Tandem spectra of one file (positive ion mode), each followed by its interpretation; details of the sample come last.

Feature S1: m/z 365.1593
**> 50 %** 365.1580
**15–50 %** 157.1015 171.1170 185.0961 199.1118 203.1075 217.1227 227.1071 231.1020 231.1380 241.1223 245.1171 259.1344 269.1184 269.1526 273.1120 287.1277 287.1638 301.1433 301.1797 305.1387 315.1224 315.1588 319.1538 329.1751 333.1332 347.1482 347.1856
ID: Likely formula C19H24O7 ([M+H]+, ion C19H25O7+). (p = 0.89). Retention 450 s.
Peak formulas, by exact mass: 157.1015 C12H13+; 171.1170 C13H15+; 185.0961 C13H13O+; 199.1118 C14H15O+; 203.1075 C13H15O2+; 217.1227 C14H17O2+; 227.1071 C15H15O2+; 231.1020 C14H15O3+; 231.1380 C15H19O2+; 241.1223 C16H17O2+; 245.1171 C15H17O3+; 269.1526 C18H21O2+; 273.1120 C16H17O4+; 287.1277 C17H19O4+; 287.1638 C18H23O3+; 301.1433 C18H21O4+; 305.1387 C17H21O5+; 315.1224 C18H19O5+; 319.1538 C18H23O5+; 333.1332 C18H21O6+; 347.1482 C19H23O6+; 365.1580 C19H25O7+ (precursor)

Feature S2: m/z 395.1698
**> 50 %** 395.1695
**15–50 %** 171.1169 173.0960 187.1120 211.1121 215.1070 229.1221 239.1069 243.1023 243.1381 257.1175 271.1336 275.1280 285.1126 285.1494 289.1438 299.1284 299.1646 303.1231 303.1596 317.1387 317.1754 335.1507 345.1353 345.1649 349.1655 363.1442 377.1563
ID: Likely formula C20H26O8 ([M+H]+, ion C20H27O8+). (p = 0.94). Retention 448 s.
Peak formulas, by exact mass: 171.1169 C13H15+; 173.0960 C12H13O+; 187.1120 C13H15O+; 211.1121 C15H15O+; 215.1070 C14H15O2+; 229.1221 C15H17O2+; 243.1023 C15H15O3+; 243.1381 C16H19O2+; 257.1175 C16H17O3+; 271.1336 C17H19O3+; 275.1280 C16H19O4+; 285.1126 C17H17O4+; 285.1494 C18H21O3+; 289.1438 C17H21O4+; 299.1284 C18H19O4+; 299.1646 C19H23O3+; 303.1231 C17H19O5+; 303.1596 C18H23O4+; 317.1387 C18H21O5+; 317.1754 C19H25O4+; 349.1655 C19H25O6+; 363.1442 C19H23O7+; 395.1695 C20H27O8+ (precursor)

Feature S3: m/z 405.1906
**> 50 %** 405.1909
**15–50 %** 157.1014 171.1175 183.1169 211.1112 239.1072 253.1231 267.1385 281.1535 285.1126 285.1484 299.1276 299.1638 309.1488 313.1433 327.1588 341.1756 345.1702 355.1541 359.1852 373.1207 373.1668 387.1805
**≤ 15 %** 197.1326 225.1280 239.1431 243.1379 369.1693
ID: Composition C22H29O7+; not identified further. (p = 1.00). Retention 449 s.
Peak formulas, by exact mass: 157.1014 C12H13+; 171.1175 C13H15+; 183.1169 C14H15+; 197.1326 C15H17+; 211.1112 C15H15O+; 225.1280 C16H17O+; 239.1072 C16H15O2+; 239.1431 C17H19O+; 243.1379 C16H19O2+; 253.1231 C17H17O2+; 267.1385 C18H19O2+; 281.1535 C19H21O2+; 285.1126 C17H17O4+; 285.1484 C18H21O3+; 299.1276 C18H19O4+; 299.1638 C19H23O3+; 309.1488 C20H21O3+; 313.1433 C19H21O4+; 327.1588 C20H23O4+; 341.1756 C21H25O4+; 345.1702 C20H25O5+; 355.1541 C21H23O5+; 359.1852 C21H27O5+; 369.1693 C22H25O5+; 387.1805 C22H27O6+; 405.1909 C22H29O7+ (precursor)

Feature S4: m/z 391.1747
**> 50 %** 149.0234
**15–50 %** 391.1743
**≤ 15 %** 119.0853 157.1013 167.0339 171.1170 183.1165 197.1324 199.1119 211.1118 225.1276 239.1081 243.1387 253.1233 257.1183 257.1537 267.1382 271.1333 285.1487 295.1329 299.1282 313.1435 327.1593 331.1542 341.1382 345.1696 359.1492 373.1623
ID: Composition C21H27O7+; not identified further. (p = 1.00). Retention 449 s.
Peak formulas, by exact mass: 119.0853 C9H11+; 149.0234 C8H5O3+; 157.1013 C12H13+; 167.0339 C8H7O4+; 171.1170 C13H15+; 183.1165 C14H15+; 197.1324 C15H17+; 199.1119 C14H15O+; 211.1118 C15H15O+; 225.1276 C16H17O+; 243.1387 C16H19O2+; 253.1233 C17H17O2+; 257.1537 C17H21O2+; 267.1382 C18H19O2+; 271.1333 C17H19O3+; 285.1487 C18H21O3+; 295.1329 C19H19O3+; 299.1282 C18H19O4+; 313.1435 C19H21O4+; 327.1593 C20H23O4+; 331.1542 C19H23O5+; 341.1382 C20H21O5+; 345.1696 C20H25O5+; 359.1492 C20H23O6+; 391.1743 C21H27O7+ (precursor)

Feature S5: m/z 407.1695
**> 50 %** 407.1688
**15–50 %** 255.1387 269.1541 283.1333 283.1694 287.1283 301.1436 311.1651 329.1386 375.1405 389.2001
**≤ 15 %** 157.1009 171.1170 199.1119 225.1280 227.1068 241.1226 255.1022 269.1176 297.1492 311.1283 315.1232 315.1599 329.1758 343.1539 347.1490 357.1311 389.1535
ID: Likely formula C21H26O8 ([M+H]+, ion C21H27O8+). (p = 0.84). Retention 456 s.
Peak formulas, by exact mass: 157.1009 C12H13+; 171.1170 C13H15+; 199.1119 C14H15O+; 225.1280 C16H17O+; 227.1068 C15H15O2+; 241.1226 C16H17O2+; 255.1022 C16H15O3+; 255.1387 C17H19O2+; 269.1176 C17H17O3+; 269.1541 C18H21O2+; 283.1333 C18H19O3+; 283.1694 C19H23O2+; 287.1283 C17H19O4+; 297.1492 C19H21O3+; 301.1436 C18H21O4+; 311.1283 C19H19O4+; 311.1651 C20H23O3+; 315.1232 C18H19O5+; 315.1599 C19H23O4+; 329.1386 C19H21O5+; 343.1539 C20H23O5+; 347.1490 C19H23O6+; 407.1688 C21H27O8+ (precursor)

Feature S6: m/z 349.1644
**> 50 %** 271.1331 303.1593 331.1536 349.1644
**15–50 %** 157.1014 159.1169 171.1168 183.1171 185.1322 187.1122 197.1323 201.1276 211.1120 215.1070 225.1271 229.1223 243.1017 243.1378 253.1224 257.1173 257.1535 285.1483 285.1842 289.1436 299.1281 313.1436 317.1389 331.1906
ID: Composition C19H25O6+; not identified further. (p = 1.00). Retention 452 s.
Peak formulas, by exact mass: 157.1014 C12H13+; 159.1169 C12H15+; 171.1168 C13H15+; 183.1171 C14H15+; 185.1322 C14H17+; 187.1122 C13H15O+; 197.1323 C15H17+; 201.1276 C14H17O+; 211.1120 C15H15O+; 215.1070 C14H15O2+; 225.1271 C16H17O+; 229.1223 C15H17O2+; 243.1017 C15H15O3+; 243.1378 C16H19O2+; 253.1224 C17H17O2+; 257.1173 C16H17O3+; 257.1535 C17H21O2+; 271.1331 C17H19O3+; 285.1483 C18H21O3+; 289.1436 C17H21O4+; 299.1281 C18H19O4+; 303.1593 C18H23O4+; 313.1436 C19H21O4+; 317.1389 C18H21O5+; 331.1536 C19H23O5+; 349.1644 C19H25O6+ (precursor)

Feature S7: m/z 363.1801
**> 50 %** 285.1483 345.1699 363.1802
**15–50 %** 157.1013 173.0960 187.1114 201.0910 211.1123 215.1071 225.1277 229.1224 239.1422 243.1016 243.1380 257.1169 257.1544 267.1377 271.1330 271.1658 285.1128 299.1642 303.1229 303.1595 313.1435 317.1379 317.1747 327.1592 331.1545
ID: Composition C20H27O6+; not identified further. (p = 1.00). Retention 454 s.
Peak formulas, by exact mass: 157.1013 C12H13+; 173.0960 C12H13O+; 187.1114 C13H15O+; 201.0910 C13H13O2+; 211.1123 C15H15O+; 215.1071 C14H15O2+; 225.1277 C16H17O+; 229.1224 C15H17O2+; 239.1422 C17H19O+; 243.1016 C15H15O3+; 243.1380 C16H19O2+; 257.1169 C16H17O3+; 257.1544 C17H21O2+; 267.1377 C18H19O2+; 271.1330 C17H19O3+; 285.1128 C17H17O4+; 285.1483 C18H21O3+; 299.1642 C19H23O3+; 303.1229 C17H19O5+; 303.1595 C18H23O4+; 313.1435 C19H21O4+; 317.1379 C18H21O5+; 317.1747 C19H25O4+; 327.1592 C20H23O4+; 331.1545 C19H23O5+; 345.1699 C20H25O5+; 363.1802 C20H27O6+ (precursor)

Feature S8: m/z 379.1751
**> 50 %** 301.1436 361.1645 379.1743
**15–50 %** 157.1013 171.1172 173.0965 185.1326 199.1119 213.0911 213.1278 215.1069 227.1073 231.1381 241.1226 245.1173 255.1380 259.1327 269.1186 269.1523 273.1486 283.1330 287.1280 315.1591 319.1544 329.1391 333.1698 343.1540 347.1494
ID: Likely formula C20H26O7 ([M+H]+, ion C20H27O7+). (p = 0.91). Retention 453 s.
Peak formulas, by exact mass: 157.1013 C12H13+; 171.1172 C13H15+; 173.0965 C12H13O+; 185.1326 C14H17+; 199.1119 C14H15O+; 213.0911 C14H13O2+; 213.1278 C15H17O+; 215.1069 C14H15O2+; 227.1073 C15H15O2+; 231.1381 C15H19O2+; 241.1226 C16H17O2+; 245.1173 C15H17O3+; 255.1380 C17H19O2+; 259.1327 C16H19O3+; 273.1486 C17H21O3+; 283.1330 C18H19O3+; 287.1280 C17H19O4+; 301.1436 C18H21O4+; 315.1591 C19H23O4+; 319.1544 C18H23O5+; 329.1391 C19H21O5+; 333.1698 C19H25O5+; 343.1540 C20H23O5+; 347.1494 C19H23O6+; 361.1645 C20H25O6+; 379.1743 C20H27O7+ (precursor)

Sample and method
Source given for the study: environmental samples
Mass spectrometer: Q Exactive
Material: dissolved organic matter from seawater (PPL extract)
Extract: solid phase extraction (PPL), methanol
Method: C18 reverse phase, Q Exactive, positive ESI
Title: Lab ETNP 2017 and 2018
Keywords: DOM, marine metabolomes
